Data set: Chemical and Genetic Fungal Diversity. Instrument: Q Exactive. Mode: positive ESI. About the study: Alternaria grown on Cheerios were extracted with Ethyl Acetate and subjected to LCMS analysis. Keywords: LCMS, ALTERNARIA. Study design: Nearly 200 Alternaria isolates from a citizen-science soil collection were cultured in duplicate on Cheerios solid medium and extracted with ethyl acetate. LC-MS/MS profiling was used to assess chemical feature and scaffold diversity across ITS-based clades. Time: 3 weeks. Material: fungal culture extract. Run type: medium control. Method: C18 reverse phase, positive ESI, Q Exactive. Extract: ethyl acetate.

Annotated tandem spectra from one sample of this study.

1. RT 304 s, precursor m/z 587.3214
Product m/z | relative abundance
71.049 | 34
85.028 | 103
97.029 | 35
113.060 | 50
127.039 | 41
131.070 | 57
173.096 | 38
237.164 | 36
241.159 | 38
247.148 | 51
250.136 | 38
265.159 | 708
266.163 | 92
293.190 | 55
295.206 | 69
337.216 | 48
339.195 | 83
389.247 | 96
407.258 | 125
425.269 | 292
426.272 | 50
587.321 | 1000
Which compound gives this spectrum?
Composition C33H47O9+; not identified further. (p = 0.98).
Peak formulas, by exact mass: 587.321 = C33H47O9+ precursor; 425.269 = C27H37O4+; 407.258 = C27H35O3+; 389.247 = C27H33O2+; 339.195 = C22H27O3+; 337.216 = C23H29O2+; 295.206 = C21H27O+; 293.190 = C21H25O+; 265.159 = C19H21O+; 247.148 = C19H19+; 241.159 = C17H21O+; 237.164 = C18H21+; 173.096 = C12H13O+; 131.070 = C6H11O3+; 127.039 = C6H7O3+; 113.060 = C6H9O2+; 97.029 = C5H5O2+; 85.028 = C4H5O2+; 71.049 = C4H7O+

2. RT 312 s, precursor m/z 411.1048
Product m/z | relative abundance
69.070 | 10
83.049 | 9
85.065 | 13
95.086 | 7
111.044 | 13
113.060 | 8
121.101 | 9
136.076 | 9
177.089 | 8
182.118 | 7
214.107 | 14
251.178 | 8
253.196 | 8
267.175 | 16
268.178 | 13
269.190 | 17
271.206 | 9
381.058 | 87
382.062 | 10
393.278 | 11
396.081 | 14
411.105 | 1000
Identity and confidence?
Likely formula C20H20O8 ([M+Na]+, ion C20H20NaO8+). (p = 0.99).
Peak formulas, by exact mass: 411.105 = C20H20NaO8+ precursor; 396.081 = C19H17NaO8+•; 381.058 = C18H14NaO8+; 177.089 = C9H14NaO2+; 121.101 = C9H13+; 113.060 = C6H9O2+; 111.044 = C6H7O2+; 95.086 = C7H11+; 85.065 = C5H9O+; 83.049 = C5H7O+; 69.070 = C5H9+

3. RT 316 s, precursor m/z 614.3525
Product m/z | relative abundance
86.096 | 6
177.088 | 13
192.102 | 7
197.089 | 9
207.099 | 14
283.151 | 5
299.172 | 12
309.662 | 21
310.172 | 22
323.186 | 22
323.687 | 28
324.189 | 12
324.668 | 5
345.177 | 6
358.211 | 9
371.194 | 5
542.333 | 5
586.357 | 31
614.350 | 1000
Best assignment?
Likely formula C30H49N5O7 ([M+Na]+, ion C30H49N5NaO7+). Class: Peptidomimetics. (p = 0.98).
Peak formulas, by exact mass: 614.350 = C30H49N5NaO7+ precursor; 586.357 = C29H49N5NaO6+; 358.211 = C18H29N3NaO3+; 310.172 = C10H24N5O6+; 207.099 = C10H16NaO3+; 192.102 = C11H14NO2+; 177.088 = C9H14NaO2+; 86.096 = C5H12N+
Chance of each structure for C30H49N5O7 [M+Na]+: C=C(C)CC1OC(=O)CCNC(=O)C(C)N(C)C(=O)C(C(C)C)N(C)C(=O)C(C(C)CC)NC(=O)C2CCCN2C1=O (in silico), p=8%; Destruxin A1, C=CCC1OC(=O)CCNC(=O)C(C)N(C)C(=O)C(C(C)C)N(C)C(=O)C(C(C)CC)NC(=O)C2CCCCN2C1=O, p=6%; Roseotoxin B, C=CCC1OC(=O)CCN=C(O)C(C)N(C)C(=O)C(C(C)C)N(C)C(=O)C(C(C)CC)N=C(O)C2C(C)CCN2C1=O, p=5%; other, p=81%

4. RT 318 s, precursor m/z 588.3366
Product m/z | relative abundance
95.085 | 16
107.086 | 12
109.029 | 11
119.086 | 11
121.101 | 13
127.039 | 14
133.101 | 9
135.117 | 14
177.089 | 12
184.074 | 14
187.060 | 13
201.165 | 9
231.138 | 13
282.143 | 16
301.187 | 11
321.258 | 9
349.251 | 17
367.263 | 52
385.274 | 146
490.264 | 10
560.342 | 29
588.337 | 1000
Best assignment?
Likely formula C28H47N5O7 ([M+Na]+, ion C28H47N5NaO7+). Class: Peptidomimetics. Another ion of the same compound would help confirm this. (p = 0.93).
Peak formulas, by exact mass: 588.337 = C28H47N5NaO7+ precursor; 560.342 = C27H47N5NaO6+; 490.264 = C22H37N5NaO6+; 385.274 = C25H37O3+; 367.263 = C25H35O2+; 321.258 = C24H33+; 301.187 = C13H25N4O4+; 282.143 = C11H21N3NaO4+; 231.138 = C15H19O2+; 201.165 = C15H21+; 187.060 = C8H11O5+; 184.074 = C10H11NNaO+; 177.089 = C9H14NaO2+; 135.117 = C10H15+; 133.101 = C10H13+; 127.039 = C6H7O3+; 121.101 = C9H13+; 119.086 = C9H11+; 109.029 = C6H5O2+; 107.086 = C8H11+; 95.085 = C7H11+

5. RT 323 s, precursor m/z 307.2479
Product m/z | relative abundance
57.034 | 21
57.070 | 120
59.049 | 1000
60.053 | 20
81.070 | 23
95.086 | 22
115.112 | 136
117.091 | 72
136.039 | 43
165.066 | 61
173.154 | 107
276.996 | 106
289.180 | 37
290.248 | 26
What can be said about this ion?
Likely formula C16H34O5 ([M+H]+, ion C16H35O5+). (p = 0.96).
Peak formulas, by exact mass: 173.154 = C10H21O2+; 117.091 = C6H13O2+; 115.112 = C7H15O+; 59.049 = C3H7O+; 57.070 = C4H9+
Chance of each structure for C16H34O5 [M+H]+: CCCCOCC(C)OCC(C)OCC(C)OCC(C)O, p=30%; 3-[3-[3-(3-butoxypropoxy)propoxy]propoxy]propan-1-ol, CCCCOCCCOCCCOCCCOCCCO, p=24%; 2-[2-[2-(2-butoxypropoxy)propoxy]propoxy]propan-1-ol, CCCCOC(C)COC(C)COC(C)COC(C)CO, p=5%; other, p=41%

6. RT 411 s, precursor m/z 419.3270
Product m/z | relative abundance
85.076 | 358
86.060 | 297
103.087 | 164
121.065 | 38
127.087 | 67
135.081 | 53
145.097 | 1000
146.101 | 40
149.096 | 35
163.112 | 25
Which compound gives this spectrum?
Formula C25H42N2O3 ([M+H]+), rings plus double bonds: 6. No structure assigned.
Peak formulas, by exact mass: 145.097 = C6H13N2O2+; 135.081 = C9H11O+; 127.087 = C6H11N2O+; 103.087 = C4H11N2O+; 86.060 = C4H8NO+; 85.076 = C4H9N2+

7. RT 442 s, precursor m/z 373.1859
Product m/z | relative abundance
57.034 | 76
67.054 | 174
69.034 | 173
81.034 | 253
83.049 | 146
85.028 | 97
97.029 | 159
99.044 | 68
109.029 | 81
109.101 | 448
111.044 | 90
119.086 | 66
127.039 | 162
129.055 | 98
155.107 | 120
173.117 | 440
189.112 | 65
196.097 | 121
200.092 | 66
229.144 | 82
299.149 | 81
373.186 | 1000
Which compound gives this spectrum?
Composition C18H29O8+; not identified further. (p = 0.96).
Peak formulas, by exact mass: 373.186 = C18H29O8+ precursor; 299.149 = C15H23O6+; 229.144 = C12H21O4+; 189.112 = C9H17O4+; 173.117 = C9H17O3+; 155.107 = C9H15O2+; 129.055 = C6H9O3+; 127.039 = C6H7O3+; 119.086 = C9H11+; 111.044 = C6H7O2+; 109.101 = C8H13+; 109.029 = C6H5O2+; 99.044 = C5H7O2+; 97.029 = C5H5O2+; 85.028 = C4H5O2+; 83.049 = C5H7O+; 81.034 = C5H5O+; 69.034 = C4H5O+; 67.054 = C5H7+; 57.034 = C3H5O+

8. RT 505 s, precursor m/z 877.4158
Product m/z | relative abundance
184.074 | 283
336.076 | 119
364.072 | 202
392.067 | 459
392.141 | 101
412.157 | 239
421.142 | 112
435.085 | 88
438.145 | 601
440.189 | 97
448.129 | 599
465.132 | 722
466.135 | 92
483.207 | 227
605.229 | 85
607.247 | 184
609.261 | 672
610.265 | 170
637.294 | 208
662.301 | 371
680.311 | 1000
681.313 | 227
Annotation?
Not annotated.

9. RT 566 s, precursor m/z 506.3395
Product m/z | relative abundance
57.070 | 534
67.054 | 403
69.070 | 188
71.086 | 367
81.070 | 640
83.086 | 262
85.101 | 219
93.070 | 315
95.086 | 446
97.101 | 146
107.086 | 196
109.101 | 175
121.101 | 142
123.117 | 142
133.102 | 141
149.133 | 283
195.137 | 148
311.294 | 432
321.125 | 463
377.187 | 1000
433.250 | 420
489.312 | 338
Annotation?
Composition C29H49NO4P+; not identified further. Another ion of the same compound would help confirm this. (p = 0.95).
Peak formulas, by exact mass: 489.312 = C29H46O4P+; 433.250 = C25H38O4P+; 377.187 = C21H30O4P+; 321.125 = C17H22O4P+; 149.133 = C11H17+; 133.102 = C10H13+; 123.117 = C9H15+; 121.101 = C9H13+; 109.101 = C8H13+; 107.086 = C8H11+; 97.101 = C7H13+; 95.086 = C7H11+; 93.070 = C7H9+; 85.101 = C6H13+; 83.086 = C6H11+; 81.070 = C6H9+; 71.086 = C5H11+; 69.070 = C5H9+; 67.054 = C5H7+; 57.070 = C4H9+

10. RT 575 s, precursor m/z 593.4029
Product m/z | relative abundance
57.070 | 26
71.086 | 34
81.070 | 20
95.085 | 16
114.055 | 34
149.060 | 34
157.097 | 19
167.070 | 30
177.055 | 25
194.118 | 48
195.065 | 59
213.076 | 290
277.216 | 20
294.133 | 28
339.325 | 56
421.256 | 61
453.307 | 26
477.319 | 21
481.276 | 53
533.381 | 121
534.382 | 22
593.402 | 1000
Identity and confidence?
Likely formula C32H58O8 ([M+Na]+, ion C32H58NaO8+). (p = 0.92).
Peak formulas, by exact mass: 593.402 = C32H58NaO8+ precursor; 533.381 = C30H54NaO6+; 481.276 = C24H42NaO8+; 477.319 = C26H46NaO6+; 421.256 = C22H38NaO6+; 339.325 = C22H43O2+; 277.216 = C18H29O2+; 213.076 = C10H13O5+; 195.065 = C10H11O4+; 177.055 = C10H9O3+; 167.070 = C9H11O3+; 149.060 = C9H9O2+; 95.085 = C7H11+; 81.070 = C6H9+; 71.086 = C5H11+; 57.070 = C4H9+
Chance of each structure for C32H58O8 [M+Na]+: tris(2-ethylhexyl) 2-acetyloxypropane-1,2,3-tricarboxylate, CCCCC(CC)COC(=O)CC(CC(=O)OCC(CC)CCCC)(OC(C)=O)C(=O)OCC(CC)CCCC, p=27%; CC(=O)OC(CC(=O)OCCCCCC(C)C)(CC(=O)OCCCCCC(C)C)C(=O)OCCCCCC(C)C, p=10%; other, p=63%

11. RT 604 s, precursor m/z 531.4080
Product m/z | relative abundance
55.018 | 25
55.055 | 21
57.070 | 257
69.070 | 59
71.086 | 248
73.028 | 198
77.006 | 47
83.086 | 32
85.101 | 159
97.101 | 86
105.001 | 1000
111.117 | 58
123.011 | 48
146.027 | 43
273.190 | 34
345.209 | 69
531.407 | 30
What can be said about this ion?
Composition C30H59O5S+; not identified further. (p = 1.00).
Peak formulas, by exact mass: 531.407 = C30H59O5S+ precursor; 345.209 = C18H33O4S+; 123.011 = C3H7O3S+; 111.117 = C8H15+; 105.001 = C3H5O2S+; 97.101 = C7H13+; 85.101 = C6H13+; 77.006 = C2H5OS+; 73.028 = C3H5O2+; 71.086 = C5H11+; 69.070 = C5H9+; 57.070 = C4H9+
